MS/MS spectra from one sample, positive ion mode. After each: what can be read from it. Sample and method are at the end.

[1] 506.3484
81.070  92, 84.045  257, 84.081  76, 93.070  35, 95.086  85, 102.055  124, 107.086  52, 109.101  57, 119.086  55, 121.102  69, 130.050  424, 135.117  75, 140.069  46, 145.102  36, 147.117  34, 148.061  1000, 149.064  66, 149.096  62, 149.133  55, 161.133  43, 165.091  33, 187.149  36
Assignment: The ion is C29H48NO6+. RT 4.4 min.
Annotated peaks: 161.133: C12H17+ | 149.133: C11H17+ | 149.096: C10H13O+ | 148.061: C5H10NO4+ | 135.117: C10H15+ | 130.050: C5H8NO3+ | 121.102: C9H13+ | 119.086: C9H11+ | 109.101: C8H13+ | 107.086: C8H11+ | 102.055: C4H8NO2+ | 95.086: C7H11+ | 84.081: C5H10N+ | 84.045: C4H6NO+ | 81.070: C6H9+

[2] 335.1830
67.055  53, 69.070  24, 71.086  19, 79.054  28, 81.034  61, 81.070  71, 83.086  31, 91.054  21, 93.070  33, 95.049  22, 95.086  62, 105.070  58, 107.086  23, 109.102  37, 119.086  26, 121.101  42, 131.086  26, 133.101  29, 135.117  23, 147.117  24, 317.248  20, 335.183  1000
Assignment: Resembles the [M+Na]+ spectrum of 5-(4-acetyloxy-3-hydroxy-2,5,5,8a-tetramethyl-3,4,4a,6,7,8-hexahydronaphthalen-1-yl)-3-methylpentanoic acid (CC(=O)OC1C(O)C(C)=C(CCC(C)CC(=O)O)C2(C)CCCC(C)(C)C12, m/z 403.2455); the precursor differs by -C5H8. Formula C17H28O5, [M+Na]+. The scaffold is a hypothesis. RT 4.4 min.
Annotated peaks: 335.183: precursor | 147.117: C11H15+ | 135.117: C10H15+ | 133.101: C10H13+ | 131.086: C10H11+ | 121.101: C9H13+ | 119.086: C9H11+ | 109.102: C8H13+ | 107.086: C8H11+ | 105.070: C8H9+ | 95.086: C7H11+ | 95.049: C6H7O+ | 93.070: C7H9+ | 91.054: C7H7+ | 83.086: C6H11+ | 81.070: C6H9+ | 79.054: C6H7+ | 71.086: C5H11+ | 69.070: C5H9+ | 67.055: C5H7+

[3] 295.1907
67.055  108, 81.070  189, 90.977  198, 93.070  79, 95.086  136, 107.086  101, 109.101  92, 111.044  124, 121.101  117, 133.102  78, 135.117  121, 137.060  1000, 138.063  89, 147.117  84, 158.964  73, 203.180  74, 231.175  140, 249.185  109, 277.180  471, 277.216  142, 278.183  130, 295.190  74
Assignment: The ion is C17H27O4+. RT 4.4 min.
Annotated peaks: 295.190: precursor | 277.180: C17H25O3+ (loss of H2O) | 249.185: C16H25O2+ (loss of CH2O2) | 231.175: C16H23O+ (loss of CH2O2 + H2O) | 203.180: C15H23+ (loss of C2H4O4) | 147.117: C11H15+ | 137.060: C8H9O2+ | 135.117: C10H15+ | 133.102: C10H13+ | 121.101: C9H13+ | 111.044: C6H7O2+ | 109.101: C8H13+ | 107.086: C8H11+ | 95.086: C7H11+ | 93.070: C7H9+ | 81.070: C6H9+ | 67.055: C5H7+

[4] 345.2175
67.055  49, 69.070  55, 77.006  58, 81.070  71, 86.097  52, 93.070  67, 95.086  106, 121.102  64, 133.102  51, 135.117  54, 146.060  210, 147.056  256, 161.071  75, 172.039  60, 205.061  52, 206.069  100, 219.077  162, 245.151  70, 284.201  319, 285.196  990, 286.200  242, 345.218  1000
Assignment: Ion C20H29N2O3+, likely [M+H]+ of C20H28N2O3; structure open. RT 4.4 min.
Annotated peaks: 345.218: precursor | 285.196: C18H25N2O+ (loss of C2H4O2) | 284.201: C19H26NO+ (loss of CH3NO2) | 219.077: C11H11N2O3+ | 206.069: C10H10N2O3+• | 205.061: C10H9N2O3+ | 172.039: C10H6NO2+ | 161.071: C9H9N2O+ | 147.056: C8H7N2O+ | 146.060: C9H8NO+ | 135.117: C10H15+ | 133.102: C10H13+ | 121.102: C9H13+ | 95.086: C7H11+ | 93.070: C7H9+ | 86.097: C5H12N+ | 81.070: C6H9+ | 69.070: C5H9+ | 67.055: C5H7+

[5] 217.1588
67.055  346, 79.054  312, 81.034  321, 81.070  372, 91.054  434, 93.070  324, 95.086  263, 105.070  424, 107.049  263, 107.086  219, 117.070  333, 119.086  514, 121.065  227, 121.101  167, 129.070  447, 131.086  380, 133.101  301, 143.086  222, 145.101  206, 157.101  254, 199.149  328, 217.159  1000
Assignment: The ion is C15H21O+. RT 4.4 min.
Annotated peaks: 217.159: precursor | 199.149: C15H19+ (loss of H2O) | 157.101: C12H13+ (loss of C3H8O) | 145.101: C11H13+ (loss of C4H8O) | 143.086: C11H11+ (loss of C4H10O) | 133.101: C10H13+ (loss of C5H8O) | 131.086: C10H11+ (loss of C5H10O) | 129.070: C10H9+ (loss of C5H12O) | 121.101: C9H13+ (loss of C6H8O) | 121.065: C8H9O+ (loss of C7H12) | 119.086: C9H11+ (loss of C6H10O) | 117.070: C9H9+ | 107.086: C8H11+ | 107.049: C7H7O+ | 105.070: C8H9+ | 95.086: C7H11+ | 93.070: C7H9+ | 91.054: C7H7+ | 81.070: C6H9+ | 81.034: C5H5O+ | 79.054: C6H7+ | 67.055: C5H7+

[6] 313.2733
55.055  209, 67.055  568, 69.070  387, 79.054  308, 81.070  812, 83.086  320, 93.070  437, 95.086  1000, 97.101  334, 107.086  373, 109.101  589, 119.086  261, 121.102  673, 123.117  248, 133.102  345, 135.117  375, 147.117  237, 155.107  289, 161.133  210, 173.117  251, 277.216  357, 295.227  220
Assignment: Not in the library, but it fragments like FA 18:2;O offset by +16.0313 = +CH4. So [M+H]+ of C19H36O3. The scaffold is a hypothesis. RT 4.5 min.
Annotated peaks: 161.133: C12H17+ | 147.117: C11H15+ | 135.117: C10H15+ | 133.102: C10H13+ | 123.117: C9H15+ | 121.102: C9H13+ | 119.086: C9H11+ | 109.101: C8H13+ | 107.086: C8H11+ | 97.101: C7H13+ | 95.086: C7H11+ | 93.070: C7H9+ | 83.086: C6H11+ | 81.070: C6H9+ | 79.054: C6H7+ | 69.070: C5H9+ | 67.055: C5H7+ | 55.055: C4H7+

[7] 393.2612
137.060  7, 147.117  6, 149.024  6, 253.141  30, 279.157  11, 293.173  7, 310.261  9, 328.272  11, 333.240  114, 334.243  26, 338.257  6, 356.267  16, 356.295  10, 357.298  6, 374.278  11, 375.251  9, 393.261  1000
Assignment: Ion C21H38NaO5+, likely [M+Na]+ of C21H38O5; structure open. RT 4.5 min.
Annotated peaks: 393.261: precursor | 375.251: C21H36NaO4+ (loss of H2O) | 333.240: C19H34NaO3+ (loss of C2H4O2) | 293.173: C15H26NaO4+ | 279.157: C14H24NaO4+ | 253.141: C12H22NaO4+ | 147.117: C11H15+ | 137.060: C8H9O2+

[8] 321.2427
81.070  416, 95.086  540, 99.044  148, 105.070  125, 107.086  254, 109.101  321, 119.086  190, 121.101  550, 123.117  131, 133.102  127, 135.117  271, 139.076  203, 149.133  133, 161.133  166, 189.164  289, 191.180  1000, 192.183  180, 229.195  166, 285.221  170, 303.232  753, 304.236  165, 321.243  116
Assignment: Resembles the [M+H]+ spectrum of Sclareolide (CC1(C)CCCC2(C)C1CCC1(C)OC(=O)CC12, m/z 251.2006); the precursor differs by +C4H6O. Formula C20H32O3, [M+H]+. Treat the relationship as a lead only. RT 4.6 min.
Annotated peaks: 321.243: precursor | 303.232: C20H31O2+ (loss of H2O) | 285.221: C20H29O+ (loss of 2 H2O) | 191.180: C14H23+ | 189.164: C14H21+ | 161.133: C12H17+ | 149.133: C11H17+ | 139.076: C8H11O2+ | 135.117: C10H15+ | 133.102: C10H13+ | 123.117: C9H15+ | 121.101: C9H13+ | 119.086: C9H11+ | 109.101: C8H13+ | 107.086: C8H11+ | 95.086: C7H11+ | 81.070: C6H9+

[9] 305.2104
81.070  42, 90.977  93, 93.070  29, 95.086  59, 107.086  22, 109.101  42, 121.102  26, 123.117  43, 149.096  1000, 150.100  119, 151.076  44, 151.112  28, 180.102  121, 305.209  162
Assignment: Ion C19H29O3+, likely [M+H]+ of C19H28O3; structure open. RT 4.6 min.
Annotated peaks: 305.209: precursor | 151.076: C9H11O2+ | 149.096: C10H13O+ | 123.117: C9H15+ | 109.101: C8H13+ | 95.086: C7H11+ | 81.070: C6H9+
Candidates for C19H28O3 [M+H]+, with the chance of each: Cc1cc(C)c2c(c1C)OC(C)(CCCC(C)C(=O)O)CC2 (in silico) (0.15) | not listed (0.85)

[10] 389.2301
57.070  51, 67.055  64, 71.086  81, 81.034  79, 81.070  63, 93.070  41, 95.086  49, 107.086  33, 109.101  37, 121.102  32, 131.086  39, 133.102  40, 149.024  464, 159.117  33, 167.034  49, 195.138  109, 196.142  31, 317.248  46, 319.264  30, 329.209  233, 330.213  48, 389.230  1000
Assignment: Ion C21H34NaO5+, likely [M+Na]+ of C21H34O5; structure open. RT 4.6 min.
Annotated peaks: 389.230: precursor | 329.209: C19H30NaO3+ (loss of C2H4O2) | 195.138: C12H19O2+ | 167.034: C8H7O4+ | 159.117: C12H15+ | 149.024: C8H5O3+ | 133.102: C10H13+ | 131.086: C10H11+ | 121.102: C9H13+ | 109.101: C8H13+ | 107.086: C8H11+ | 95.086: C7H11+ | 93.070: C7H9+ | 81.070: C6H9+ | 81.034: C5H5O+ | 71.086: C5H11+ | 67.055: C5H7+ | 57.070: C4H9+

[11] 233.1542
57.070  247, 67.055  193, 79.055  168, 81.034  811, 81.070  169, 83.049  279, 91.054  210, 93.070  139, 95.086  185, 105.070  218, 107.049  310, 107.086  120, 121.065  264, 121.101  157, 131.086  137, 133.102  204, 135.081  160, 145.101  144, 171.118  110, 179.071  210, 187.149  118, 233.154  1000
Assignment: The ion is C15H21O2+. RT 4.6 min.
Annotated peaks: 233.154: precursor | 187.149: C14H19+ (loss of CH2O2) | 171.118: C13H15+ (loss of C2H6O2) | 145.101: C11H13+ (loss of C4H8O2) | 135.081: C9H11O+ (loss of C6H10O) | 133.102: C10H13+ | 131.086: C10H11+ | 121.101: C9H13+ | 121.065: C8H9O+ | 107.086: C8H11+ | 107.049: C7H7O+ | 105.070: C8H9+ | 95.086: C7H11+ | 93.070: C7H9+ | 91.054: C7H7+ | 83.049: C5H7O+ | 81.070: C6H9+ | 81.034: C5H5O+ | 79.055: C6H7+ | 67.055: C5H7+ | 57.070: C4H9+

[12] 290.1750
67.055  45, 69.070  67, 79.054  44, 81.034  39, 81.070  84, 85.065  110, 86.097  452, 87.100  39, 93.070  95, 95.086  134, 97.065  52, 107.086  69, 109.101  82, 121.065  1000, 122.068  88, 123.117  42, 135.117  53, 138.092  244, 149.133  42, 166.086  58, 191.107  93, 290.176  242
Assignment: The ion is C17H24NO3+. RT 4.7 min.
Annotated peaks: 290.176: precursor | 191.107: C12H15O2+ (loss of C5H9NO) | 166.086: C9H12NO2+ | 149.133: C11H17+ | 138.092: C8H12NO+ | 135.117: C10H15+ | 123.117: C9H15+ | 121.065: C8H9O+ | 109.101: C8H13+ | 107.086: C8H11+ | 97.065: C6H9O+ | 95.086: C7H11+ | 93.070: C7H9+ | 86.097: C5H12N+ | 85.065: C5H9O+ | 81.070: C6H9+ | 79.054: C6H7+ | 69.070: C5H9+ | 67.055: C5H7+

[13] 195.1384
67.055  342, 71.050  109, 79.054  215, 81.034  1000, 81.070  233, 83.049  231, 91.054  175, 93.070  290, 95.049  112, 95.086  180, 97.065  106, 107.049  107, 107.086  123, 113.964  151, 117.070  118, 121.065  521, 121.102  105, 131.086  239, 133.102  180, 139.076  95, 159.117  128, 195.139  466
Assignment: The ion is C12H19O2+. RT 4.7 min.
Annotated peaks: 195.139: precursor | 159.117: C12H15+ (loss of 2 H2O) | 139.076: C8H11O2+ (loss of C4H8) | 133.102: C10H13+ (loss of C2H6O2) | 131.086: C10H11+ (loss of C2H8O2) | 121.102: C9H13+ (loss of C3H6O2) | 121.065: C8H9O+ (loss of C4H10O) | 117.070: C9H9+ (loss of C3H10O2) | 107.086: C8H11+ (loss of C4H8O2) | 107.049: C7H7O+ (loss of C5H12O) | 97.065: C6H9O+ (loss of C6H10O) | 95.086: C7H11+ | 95.049: C6H7O+ | 93.070: C7H9+ | 91.054: C7H7+ | 83.049: C5H7O+ | 81.070: C6H9+ | 81.034: C5H5O+ | 79.054: C6H7+ | 71.050: C4H7O+ | 67.055: C5H7+

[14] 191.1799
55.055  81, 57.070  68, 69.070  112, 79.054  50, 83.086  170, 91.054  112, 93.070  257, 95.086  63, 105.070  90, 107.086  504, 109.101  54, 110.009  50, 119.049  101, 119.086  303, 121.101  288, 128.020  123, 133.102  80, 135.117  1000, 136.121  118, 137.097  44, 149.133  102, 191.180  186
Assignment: The ion is C14H23+. May be an in-source fragment. RT 4.8 min.
Annotated peaks: 191.180: precursor | 149.133: C11H17+ (loss of C3H6) | 135.117: C10H15+ (loss of C4H8) | 133.102: C10H13+ (loss of C4H10) | 121.101: C9H13+ (loss of C5H10) | 119.086: C9H11+ (loss of C5H12) | 109.101: C8H13+ (loss of C6H10) | 107.086: C8H11+ (loss of C6H12) | 105.070: C8H9+ (loss of C6H14) | 95.086: C7H11+ (loss of C7H12) | 93.070: C7H9+ (loss of C7H14) | 91.054: C7H7+ | 83.086: C6H11+ | 79.054: C6H7+ | 69.070: C5H9+ | 57.070: C4H9+ | 55.055: C4H7+

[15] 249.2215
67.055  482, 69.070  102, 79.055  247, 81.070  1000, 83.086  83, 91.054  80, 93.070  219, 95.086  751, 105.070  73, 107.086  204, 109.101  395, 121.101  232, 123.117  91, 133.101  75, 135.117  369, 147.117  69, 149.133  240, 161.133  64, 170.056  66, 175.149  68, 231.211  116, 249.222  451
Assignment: The ion is C17H29O+. RT 4.8 min.
Annotated peaks: 249.222: precursor | 231.211: C17H27+ (loss of H2O) | 175.149: C13H19+ (loss of C4H10O) | 161.133: C12H17+ (loss of C5H12O) | 149.133: C11H17+ | 147.117: C11H15+ | 135.117: C10H15+ | 133.101: C10H13+ | 123.117: C9H15+ | 121.101: C9H13+ | 109.101: C8H13+ | 107.086: C8H11+ | 105.070: C8H9+ | 95.086: C7H11+ | 93.070: C7H9+ | 91.054: C7H7+ | 83.086: C6H11+ | 81.070: C6H9+ | 79.055: C6H7+ | 69.070: C5H9+ | 67.055: C5H7+

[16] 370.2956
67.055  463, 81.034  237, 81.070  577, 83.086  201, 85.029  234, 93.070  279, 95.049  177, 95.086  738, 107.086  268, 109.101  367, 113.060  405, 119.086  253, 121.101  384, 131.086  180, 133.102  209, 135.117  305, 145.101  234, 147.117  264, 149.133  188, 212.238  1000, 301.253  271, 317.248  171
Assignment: The ion is C21H40NO4+. RT 4.9 min.
Annotated peaks: 317.248: C21H33O2+ (loss of 2 H2O + NH3) | 212.238: C14H30N+ | 149.133: C11H17+ | 147.117: C11H15+ | 145.101: C11H13+ | 135.117: C10H15+ | 133.102: C10H13+ | 131.086: C10H11+ | 121.101: C9H13+ | 119.086: C9H11+ | 113.060: C6H9O2+ | 109.101: C8H13+ | 107.086: C8H11+ | 95.086: C7H11+ | 95.049: C6H7O+ | 93.070: C7H9+ | 85.029: C4H5O2+ | 83.086: C6H11+ | 81.070: C6H9+ | 81.034: C5H5O+ | 67.055: C5H7+

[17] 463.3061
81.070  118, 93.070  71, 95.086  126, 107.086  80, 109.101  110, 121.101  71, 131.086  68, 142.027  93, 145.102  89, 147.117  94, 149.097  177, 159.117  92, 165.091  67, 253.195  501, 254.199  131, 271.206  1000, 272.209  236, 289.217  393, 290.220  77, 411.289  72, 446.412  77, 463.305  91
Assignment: Ion C27H43O6+, likely [M+H]+ of C27H42O6; structure open. RT 4.9 min.
Annotated peaks: 463.305: precursor | 289.217: C19H29O2+ | 271.206: C19H27O+ | 253.195: C19H25+ | 165.091: C10H13O2+ | 159.117: C12H15+ | 149.097: C10H13O+ | 147.117: C11H15+ | 145.102: C11H13+ | 131.086: C10H11+ | 121.101: C9H13+ | 109.101: C8H13+ | 107.086: C8H11+ | 95.086: C7H11+ | 93.070: C7H9+ | 81.070: C6H9+

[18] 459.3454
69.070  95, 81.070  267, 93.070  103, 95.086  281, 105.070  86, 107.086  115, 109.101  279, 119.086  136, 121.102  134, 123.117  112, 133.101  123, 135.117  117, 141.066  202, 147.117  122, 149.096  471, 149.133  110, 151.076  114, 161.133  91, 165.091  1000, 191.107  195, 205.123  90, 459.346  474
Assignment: The ion is C29H47O4+. Class: Prenol lipids. RT 4.9 min.
Annotated peaks: 459.346: precursor | 205.123: C13H17O2+ | 191.107: C12H15O2+ | 165.091: C10H13O2+ | 161.133: C12H17+ | 151.076: C9H11O2+ | 149.133: C11H17+ | 149.096: C10H13O+ | 147.117: C11H15+ | 135.117: C10H15+ | 133.101: C10H13+ | 123.117: C9H15+ | 121.102: C9H13+ | 119.086: C9H11+ | 109.101: C8H13+ | 107.086: C8H11+ | 105.070: C8H9+ | 95.086: C7H11+ | 93.070: C7H9+ | 81.070: C6H9+ | 69.070: C5H9+

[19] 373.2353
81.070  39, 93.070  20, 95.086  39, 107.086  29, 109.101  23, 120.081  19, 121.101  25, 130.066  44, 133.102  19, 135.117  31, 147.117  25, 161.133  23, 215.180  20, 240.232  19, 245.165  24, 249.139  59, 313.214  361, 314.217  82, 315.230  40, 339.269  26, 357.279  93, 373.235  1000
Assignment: Ion C21H34NaO4+, likely [M+Na]+ of C21H34O4; structure open. RT 4.9 min.
Annotated peaks: 373.235: precursor | 315.230: C19H32NaO2+ (loss of C2H2O2) | 313.214: C19H30NaO2+ (loss of C2H4O2) | 215.180: C16H23+ | 161.133: C12H17+ | 147.117: C11H15+ | 135.117: C10H15+ | 133.102: C10H13+ | 121.101: C9H13+ | 109.101: C8H13+ | 107.086: C8H11+ | 95.086: C7H11+ | 93.070: C7H9+ | 81.070: C6H9+

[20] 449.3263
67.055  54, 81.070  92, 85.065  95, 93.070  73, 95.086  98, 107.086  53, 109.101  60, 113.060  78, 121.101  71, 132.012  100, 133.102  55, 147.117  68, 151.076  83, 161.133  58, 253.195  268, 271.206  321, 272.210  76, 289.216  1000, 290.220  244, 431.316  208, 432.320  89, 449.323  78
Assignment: The ion is C27H45O5+. Class: Steroids and steroid derivatives. RT 4.9 min.
Annotated peaks: 449.323: precursor | 431.316: C27H43O4+ (loss of H2O) | 289.216: C19H29O2+ | 271.206: C19H27O+ | 161.133: C12H17+ | 151.076: C9H11O2+ | 147.117: C11H15+ | 133.102: C10H13+ | 121.101: C9H13+ | 113.060: C6H9O2+ | 109.101: C8H13+ | 107.086: C8H11+ | 95.086: C7H11+ | 93.070: C7H9+ | 85.065: C5H9O+ | 81.070: C6H9+ | 67.055: C5H7+

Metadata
Source: Homo sapiens
Instrument: Q Exactive
Preparation in this study: Feces extracted with methanol-water (1:1), sulfadimethoxine internal standard; reverse phase C18 LC, Q Exactive, electrospray positive mode.
Sample metadata: material: feces; material form: lyophilized; treatment: omnivore diet; extract: methanol-water (1:1); method: Q Exactive, C18 reverse phase, positive mode
Data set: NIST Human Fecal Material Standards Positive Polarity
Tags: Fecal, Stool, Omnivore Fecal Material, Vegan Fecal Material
